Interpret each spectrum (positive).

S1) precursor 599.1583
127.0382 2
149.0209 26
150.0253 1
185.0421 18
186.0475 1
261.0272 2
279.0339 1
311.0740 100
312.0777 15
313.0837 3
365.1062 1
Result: Ion formula C24H32NaO16+; adduct and structure open. Estimated probability 0.98. It comes off at 36 s.
Peak formulas, by exact mass: 149.0209 C6H6NaO3+ | 185.0421 C6H10NaO5+ | 311.0740 C12H16NaO8+

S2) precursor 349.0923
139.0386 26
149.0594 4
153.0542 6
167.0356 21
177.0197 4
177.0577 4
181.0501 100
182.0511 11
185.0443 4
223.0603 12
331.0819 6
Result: Ion C17H17O8+, likely [M+H]+ of C17H16O8; structure open. Estimated probability 0.98. It comes off at 207 s.
Ranked candidates for C17H16O8 [M+H]+: 2-(4-hydroxy-3,5-dimethoxyphenyl)chromene-2,3,5,7-tetrol, COc1cc(C2(O)Oc3cc(O)cc(O)c3C=C2O)cc(OC)c1O (10%) | COc1cc(OC)c2c(c1)OC(c1cc(O)c(O)c(O)c1)C(O)C2=O (3%) | not listed (87%)
Peak formulas, by exact mass: 139.0386 C7H7O3+ | 153.0542 C8H9O3+ | 181.0501 C9H9O4+ | 185.0443 C8H9O5+ | 223.0603 C11H11O5+ | 331.0819 C17H15O7+ (H2O lost)

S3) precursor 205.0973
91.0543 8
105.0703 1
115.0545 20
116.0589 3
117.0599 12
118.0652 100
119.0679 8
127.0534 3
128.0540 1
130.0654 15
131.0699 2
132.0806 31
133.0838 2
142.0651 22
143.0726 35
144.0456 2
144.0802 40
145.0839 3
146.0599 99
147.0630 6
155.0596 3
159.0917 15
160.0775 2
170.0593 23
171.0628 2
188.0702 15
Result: [M+H]+, C11H12N2O2, NC(Cc1c[nH]c2ccccc12)C(=O)O, Tryptophan [level 2]. It comes off at 68 s.
Peak formulas, by exact mass: 91.0543 C7H7+ | 115.0545 C9H7+ (C2H6N2O2 lost) | 118.0652 C8H8N+ (piece *c1c[nH]c2ccccc12) | 127.0534 C10H7+ (CH6N2O2 lost) | 130.0654 C9H8N+ indolylmethyl (quinolinium) | 132.0806 C9H10N+ (piece *Cc1c[nH]c2ccccc12) | 142.0651 C10H8N+ (CH5NO2 lost) | 143.0726 C10H9N+• | 144.0802 C10H10N+ (CH3NO2 lost) | 146.0599 C9H8NO+ (C2H5NO lost) | 159.0917 C10H11N2+ tryptophan immonium | 170.0593 C11H8NO+ (H2O + NH3 lost) | 188.0702 C11H10NO2+ (NH3 lost)

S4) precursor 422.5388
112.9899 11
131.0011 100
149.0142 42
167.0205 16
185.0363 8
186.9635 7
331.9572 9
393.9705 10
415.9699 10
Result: Unassigned. It comes off at 110 s.

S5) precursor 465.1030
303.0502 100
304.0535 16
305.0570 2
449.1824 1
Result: Ion formula C21H21O12+; adduct and structure open. Estimated probability 1.00. It comes off at 168 s.
Peak formulas, by exact mass: 303.0502 C15H11O7+

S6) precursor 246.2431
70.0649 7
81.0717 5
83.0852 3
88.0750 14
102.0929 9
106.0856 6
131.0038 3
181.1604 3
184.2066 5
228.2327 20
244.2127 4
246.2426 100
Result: Ion formula C14H32NO2+; adduct and structure open. Estimated probability 1.00. It comes off at 310 s.
Peak formulas, by exact mass: 83.0852 C6H11+ | 184.2066 C12H26N+ (C2H6O2 lost) | 228.2327 C14H30NO+ (H2O lost) | 246.2426 precursor

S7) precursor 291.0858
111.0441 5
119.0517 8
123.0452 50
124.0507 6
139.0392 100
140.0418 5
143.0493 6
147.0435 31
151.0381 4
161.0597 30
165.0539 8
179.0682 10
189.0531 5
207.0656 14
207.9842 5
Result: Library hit: epicatechin; C15H14O6; [M+H]+; Oc1cc(O)c2c(c1)OC(c1ccc(O)c(O)c1)C(O)C2. Could also be 3`,4,4`,5,7-Pentahydroxyflavan (Oc1cc(O)c2c(c1)OC(c1ccc(O)c(O)c1)CC2O). It comes off at 137 s.
Peak formulas, by exact mass: 139.0392 C7H7O3+ | 143.0493 C10H7O+ | 147.0435 C9H7O2+ | 151.0381 C8H7O3+ | 161.0597 C10H9O2+ | 165.0539 C9H9O3+ | 207.0656 C11H11O4+ (C4H4O2 lost)

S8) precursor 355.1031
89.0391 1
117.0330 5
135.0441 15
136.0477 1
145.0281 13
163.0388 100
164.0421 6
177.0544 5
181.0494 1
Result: Putatively Chlorogenic Acid (C16H18O9, [M+H]+): OC1C(O)CC(O)(C(=O)O)CC1OC(=O)C=Cc1ccc(O)c(O)c1 Ambiguous: Cryptochlorogenic acid (O=C(C=Cc1ccc(O)c(O)c1)OC1C(O)CC(O)(C(=O)O)CC1O) fits too. It comes off at 173 s.
Peak formulas, by exact mass: 89.0391 C7H5+ | 117.0330 C8H5O+ | 135.0441 C8H7O2+ | 145.0281 C9H5O2+ | 163.0388 C9H7O3+

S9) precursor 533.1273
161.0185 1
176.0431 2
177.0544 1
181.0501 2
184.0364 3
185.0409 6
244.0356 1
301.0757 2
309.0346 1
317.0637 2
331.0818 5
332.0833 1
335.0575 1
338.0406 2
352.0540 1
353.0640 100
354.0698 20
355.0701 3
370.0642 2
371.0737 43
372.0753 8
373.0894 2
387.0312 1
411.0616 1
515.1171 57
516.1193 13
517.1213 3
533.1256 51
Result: Ion C23H26NaO13+, likely [M+Na]+ of C23H26O13; structure open. Estimated probability 0.98. It comes off at 201 s.
Peak formulas, by exact mass: 331.0818 C17H15O7+ | 353.0640 C17H14NaO7+ | 371.0737 C17H16NaO8+ | 515.1171 C23H24NaO12+ (H2O lost) | 533.1256 precursor

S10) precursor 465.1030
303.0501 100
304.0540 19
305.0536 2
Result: Ion formula C21H21O12+; adduct and structure open. Estimated probability 1.00. It comes off at 165 s.
Peak formulas, by exact mass: 303.0501 C15H11O7+

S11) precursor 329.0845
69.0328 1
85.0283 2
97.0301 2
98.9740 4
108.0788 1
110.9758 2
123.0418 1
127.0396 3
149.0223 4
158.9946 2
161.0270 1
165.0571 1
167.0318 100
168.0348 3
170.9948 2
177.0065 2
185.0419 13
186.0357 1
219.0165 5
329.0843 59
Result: Ion formula C12H18NaO9+; adduct and structure open. Another ion of the same compound would help confirm this. Estimated probability 0.95. It comes off at 23 s.
Peak formulas, by exact mass: 167.0318 C6H8NaO4+ | 185.0419 C6H10NaO5+ | 329.0843 precursor

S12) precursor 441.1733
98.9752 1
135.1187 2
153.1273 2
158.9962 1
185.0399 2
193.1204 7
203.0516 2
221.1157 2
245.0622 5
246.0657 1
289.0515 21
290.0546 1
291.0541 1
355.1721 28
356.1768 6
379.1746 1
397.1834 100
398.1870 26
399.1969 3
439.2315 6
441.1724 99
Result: Ion C19H30NaO10+, likely [M+Na]+ of C19H30O10; structure open. Estimated probability 0.92. It comes off at 262 s.
Peak formulas, by exact mass: 193.1204 C10H18NaO2+ | 245.0622 C8H14NaO7+ | 355.1721 C16H28NaO7+ (C3H2O3 lost) | 397.1834 C18H30NaO8+ (CO2 lost) | 441.1724 precursor

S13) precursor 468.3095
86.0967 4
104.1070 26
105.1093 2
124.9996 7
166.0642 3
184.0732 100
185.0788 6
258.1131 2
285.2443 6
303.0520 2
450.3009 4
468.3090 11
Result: LPC 14:0, C22H46NO7P, [M+H]+; lysophosphatidylcholine by its class-specific fragments. It comes off at 389 s.
Peak formulas, by exact mass: 86.0967 C5H12N+ | 104.1070 C5H14NO+ | 124.9996 C2H6O4P+ | 184.0732 C5H15NO4P+ | 468.3090 precursor

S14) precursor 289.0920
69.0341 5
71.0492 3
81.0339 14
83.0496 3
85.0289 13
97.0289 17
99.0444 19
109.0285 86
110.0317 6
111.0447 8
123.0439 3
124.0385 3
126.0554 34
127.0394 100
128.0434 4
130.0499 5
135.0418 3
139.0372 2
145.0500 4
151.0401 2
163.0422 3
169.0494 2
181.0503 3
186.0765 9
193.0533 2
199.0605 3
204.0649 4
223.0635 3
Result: Ion formula C12H17O8+; adduct and structure open. Estimated probability 1.00. It comes off at 18 s.
Peak formulas, by exact mass: 69.0341 C4H5O+ | 81.0339 C5H5O+ | 85.0289 C4H5O2+ | 97.0289 C5H5O2+ | 99.0444 C5H7O2+ | 109.0285 C6H5O2+ | 111.0447 C6H7O2+ | 127.0394 C6H7O3+

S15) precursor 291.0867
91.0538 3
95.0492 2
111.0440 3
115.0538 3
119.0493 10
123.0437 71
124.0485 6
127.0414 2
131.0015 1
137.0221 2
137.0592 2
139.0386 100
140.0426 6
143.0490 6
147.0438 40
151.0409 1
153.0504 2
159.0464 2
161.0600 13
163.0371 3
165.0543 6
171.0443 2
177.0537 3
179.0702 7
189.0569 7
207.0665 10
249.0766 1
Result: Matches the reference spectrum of epicatechin. Formula C15H14O6, ion [M+H]+, structure c1c(O)cc2c(c1O)CC(O)C(c1ccc(O)c(O)c1)O2. The isomer 3`,4,4`,5,7-Pentahydroxyflavan (Oc1cc(O)c2c(c1)OC(c1ccc(O)c(O)c1)CC2O) fits about as well. It comes off at 150 s.
Peak formulas, by exact mass: 111.0440 C6H7O2+ | 115.0538 C9H7+ | 119.0493 C8H7O+ | 123.0437 C7H7O2+ | 139.0386 C7H7O3+ | 143.0490 C10H7O+ | 147.0438 C9H7O2+ | 161.0600 C10H9O2+ | 165.0543 C9H9O3+ | 177.0537 C10H9O3+ | 179.0702 C10H11O3+

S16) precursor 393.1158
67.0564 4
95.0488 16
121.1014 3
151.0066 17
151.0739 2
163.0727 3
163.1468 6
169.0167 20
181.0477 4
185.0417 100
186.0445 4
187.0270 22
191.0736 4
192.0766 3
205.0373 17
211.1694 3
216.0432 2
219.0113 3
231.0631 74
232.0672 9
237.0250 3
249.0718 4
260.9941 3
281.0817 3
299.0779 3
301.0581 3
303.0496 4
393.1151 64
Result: Ion C17H22NaO9+, likely [M+Na]+ of C17H22O9; structure open. Estimated probability 0.97. It comes off at 227 s.
Peak formulas, by exact mass: 95.0488 C6H7O+ | 181.0477 C7H10NaO4+ | 185.0417 C6H10NaO5+ | 231.0631 C11H12NaO4+ | 393.1151 precursor

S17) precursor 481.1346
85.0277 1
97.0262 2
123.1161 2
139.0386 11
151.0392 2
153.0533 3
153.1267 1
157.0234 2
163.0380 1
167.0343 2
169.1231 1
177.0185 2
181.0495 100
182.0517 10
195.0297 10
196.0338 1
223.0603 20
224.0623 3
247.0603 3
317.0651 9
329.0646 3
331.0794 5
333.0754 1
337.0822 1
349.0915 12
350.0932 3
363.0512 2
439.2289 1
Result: Ion C22H25O12+, likely [M+H]+ of C22H24O12; structure open. Estimated probability 0.99. It comes off at 227 s.
Peak formulas, by exact mass: 139.0386 C7H7O3+ | 181.0495 C9H9O4+ | 195.0297 C9H7O5+ | 223.0603 C11H11O5+ | 317.0651 C16H13O7+ | 349.0915 C17H17O8+

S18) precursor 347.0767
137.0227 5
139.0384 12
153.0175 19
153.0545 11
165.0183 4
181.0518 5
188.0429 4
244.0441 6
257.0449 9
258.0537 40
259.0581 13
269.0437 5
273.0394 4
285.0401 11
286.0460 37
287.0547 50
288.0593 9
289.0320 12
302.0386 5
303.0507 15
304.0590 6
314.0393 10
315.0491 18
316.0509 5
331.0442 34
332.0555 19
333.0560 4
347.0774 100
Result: Syringetin, COc1cc(-c2oc3cc(O)cc(O)c3c(=O)c2O)cc(OC)c1O or a close isomer (C17H14O8, [M+H]+). Estimated probability 0.98. It comes off at 308 s.
Ranked candidates for C17H14O8 [M+H]+: Syringetin, COc1cc(-c2oc3cc(O)cc(O)c3c(=O)c2O)cc(OC)c1O (14%) | not listed (86%)
Peak formulas, by exact mass: 137.0227 C7H5O3+ | 139.0384 C7H7O3+ | 153.0175 C7H5O4+ | 153.0545 C8H9O3+ | 165.0183 C8H5O4+ | 257.0449 C14H9O5+ (C3H6O3 lost) | 269.0437 C15H9O5+ (C2H6O3 lost) | 273.0394 C14H9O6+ (C3H6O2 lost) | 285.0401 C15H9O6+ (C2H6O2 lost) | 287.0547 C15H11O6+ (C2H4O2 lost) | 303.0507 C15H11O7+ (C2H4O lost) | 315.0491 C16H11O7+ (CH4O lost) | 331.0442 C16H11O8+ (CH4 lost) | 347.0774 precursor

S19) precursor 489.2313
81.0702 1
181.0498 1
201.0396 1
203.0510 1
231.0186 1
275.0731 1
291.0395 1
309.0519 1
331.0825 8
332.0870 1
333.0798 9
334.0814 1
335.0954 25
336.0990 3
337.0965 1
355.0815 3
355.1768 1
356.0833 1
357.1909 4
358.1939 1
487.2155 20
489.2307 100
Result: Ion C21H38NaO11+, likely [M+Na]+ of C21H38O11; structure open. Estimated probability 0.97. It comes off at 225 s.
Peak formulas, by exact mass: 333.0798 C11H18NaO10+ | 335.0954 C11H20NaO10+ | 357.1909 C18H29O7+ | 489.2307 precursor

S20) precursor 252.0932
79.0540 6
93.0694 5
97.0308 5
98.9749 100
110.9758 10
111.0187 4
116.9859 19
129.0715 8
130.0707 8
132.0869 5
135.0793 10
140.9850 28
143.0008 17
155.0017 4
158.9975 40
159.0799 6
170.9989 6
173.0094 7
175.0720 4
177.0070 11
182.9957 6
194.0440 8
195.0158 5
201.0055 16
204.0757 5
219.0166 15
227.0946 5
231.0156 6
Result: Unknown. It comes off at 236 s.

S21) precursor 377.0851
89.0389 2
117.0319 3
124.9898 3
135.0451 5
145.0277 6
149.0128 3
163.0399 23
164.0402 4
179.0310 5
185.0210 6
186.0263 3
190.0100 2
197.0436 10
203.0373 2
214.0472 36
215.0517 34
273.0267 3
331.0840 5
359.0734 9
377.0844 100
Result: Chlorogenic Acid, O=C(C=Cc1ccc(O)c(O)c1)OC1CC(O)(C(=O)O)CC(O)C1O or a close isomer (C16H18O9, [M+Na]+). Estimated probability 0.94. It comes off at 174 s.
Ranked candidates for C16H18O9 [M+Na]+: Chlorogenic Acid, O=C(C=Cc1ccc(O)c(O)c1)OC1CC(O)(C(=O)O)CC(O)C1O (27%) | Cryptochlorogenic acid, O=C(C=Cc1ccc(O)c(O)c1)OC1C(O)CC(O)(C(=O)O)CC1O (8%) | 1-Caffeoylquinic acid, O=C(C=Cc1ccc(O)c(O)c1)OC1(C(=O)O)CC(O)C(O)C(O)C1 (7%) | O=C(C=Cc1ccc(O)c(O)c1)OC1CCCC(O)(C(=O)O)C1(O)O (4%) | O=C(C=Cc1ccc(O)c(O)c1)OC1CC(C(=O)O)C(O)C(O)C1O (4%) | not listed (50%)
Peak formulas, by exact mass: 89.0389 C7H5+ | 117.0319 C6H6NaO+ | 145.0277 C9H5O2+ | 179.0310 C7H8NaO4+ | 185.0210 C9H6NaO3+ | 197.0436 C9H9O5+ | 214.0472 C9H10O6+• | 215.0517 C7H12NaO6+ | 359.0734 C16H16NaO8+ (H2O lost) | 377.0844 precursor

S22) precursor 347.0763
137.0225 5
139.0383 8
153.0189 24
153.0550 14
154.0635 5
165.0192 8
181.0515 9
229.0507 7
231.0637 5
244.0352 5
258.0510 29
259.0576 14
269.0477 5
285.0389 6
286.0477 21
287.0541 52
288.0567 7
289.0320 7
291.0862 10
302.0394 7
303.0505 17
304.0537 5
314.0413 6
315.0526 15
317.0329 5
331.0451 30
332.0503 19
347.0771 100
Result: Syringetin, COc1cc(-c2oc3cc(O)cc(O)c3c(=O)c2O)cc(OC)c1O or a close isomer (C17H14O8, [M+H]+). Estimated probability 0.99. It comes off at 264 s.
Ranked candidates for C17H14O8 [M+H]+: Syringetin, COc1cc(-c2oc3cc(O)cc(O)c3c(=O)c2O)cc(OC)c1O (16%) | not listed (84%)
Peak formulas, by exact mass: 137.0225 C7H5O3+ | 139.0383 C7H7O3+ | 153.0189 C7H5O4+ | 153.0550 C8H9O3+ | 165.0192 C8H5O4+ | 285.0389 C15H9O6+ (C2H6O2 lost) | 286.0477 C15H10O6+• | 287.0541 C15H11O6+ (C2H4O2 lost) | 291.0862 C15H15O6+ (C2O2 lost) | 303.0505 C15H11O7+ (C2H4O lost) | 314.0413 C16H10O7+• | 331.0451 C16H11O8+ (CH4 lost) | 347.0771 precursor

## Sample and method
Source given for the study: food metagenome
Mass spectrometer: maXis
Study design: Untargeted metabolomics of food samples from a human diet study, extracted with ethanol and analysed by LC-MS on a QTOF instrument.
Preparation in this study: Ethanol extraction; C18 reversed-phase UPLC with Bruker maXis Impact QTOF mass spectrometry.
Method: C18 RP-UPLC, Bruker maXis Impact QTOF
Material: food
Extract: ethanol
Project: ONR - Human Diet - QTOF
